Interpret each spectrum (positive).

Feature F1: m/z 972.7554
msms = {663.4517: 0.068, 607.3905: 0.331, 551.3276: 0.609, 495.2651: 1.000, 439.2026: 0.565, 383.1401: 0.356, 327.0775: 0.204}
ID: Unassigned. Observed at 369 s.

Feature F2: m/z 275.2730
msms = {275.2732: (0.878, "precursor"), 177.1638: (0.150, "C13H21+"), 163.1479: (0.294, "C12H19+"), 149.1325: (0.580, "C11H17+"), 135.1167: (0.996, "C10H15+"), 123.1170: (0.154, "C9H15+"), 121.1012: (1.000, "C9H13+"), 109.1013: (0.440, "C8H13+"), 107.0857: (0.555, "C8H11+"), 97.1015: (0.164, "C7H13+"), 95.0858: (0.615, "C7H11+"), 93.0703: (0.580, "C7H9+"), 83.0858: (0.258, "C6H11+"), 81.0703: (0.650, "C6H9+"), 79.0547: (0.296, "C6H7+"), 69.0705: (0.246, "C5H9+"), 67.0548: (0.397, "C5H7+"), 55.0549: (0.175, "C4H7+")}
ID: Composition C20H35+; not identified further. Confidence 1.00. Observed at 370 s.

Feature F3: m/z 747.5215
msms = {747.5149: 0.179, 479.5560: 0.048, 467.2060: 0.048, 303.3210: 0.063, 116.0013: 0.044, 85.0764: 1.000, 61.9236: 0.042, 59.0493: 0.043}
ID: Unassigned. Observed at 373 s.

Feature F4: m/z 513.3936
msms = {495.3818: 0.257, 477.3698: 0.109, 439.3201: (0.266, "C29H43O3+"), 421.3074: 0.180, 400.0176: 0.055, 383.2549: 0.097, 355.2249: 0.089, 341.2838: (1.000, "C24H37O+"), 327.2313: (0.103, "C22H31O2+"), 303.3331: 0.090, 285.2214: (0.317, "C20H29O+"), 271.1674: 0.067, 229.1585: (0.359, "C16H21O+"), 187.1130: 0.082, 113.0962: (0.250, "C7H13O+"), 95.0855: (0.071, "C7H11+"), 85.1012: (0.177, "C6H13+"), 57.0705: (0.595, "C4H9+")}
ID: Composition C33H53O4+; not identified further. Confidence 0.93. Observed at 382 s.

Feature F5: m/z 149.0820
msms = {149.0821: (1.000, "precursor"), 140.0824: 0.089, 122.0717: (0.208, "C6H8N3+"), 121.0289: 0.057, 109.0634: (0.068, "C5H7N3+•"), 108.0683: (0.122, "C6H8N2+•"), 108.0560: (0.117, "C5H6N3+"), 81.0452: (0.055, "C4H5N2+"), 67.0296: (0.273, "C3H3N2+")}
ID: Composition C7H9N4+; not identified further. Confidence 1.00. Observed at 414 s.

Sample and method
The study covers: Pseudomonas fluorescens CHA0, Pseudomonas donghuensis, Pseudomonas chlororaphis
MS platform: Q Exactive HF
Preparation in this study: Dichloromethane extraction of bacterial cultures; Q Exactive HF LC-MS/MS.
Extract: dichloromethane
Dataset: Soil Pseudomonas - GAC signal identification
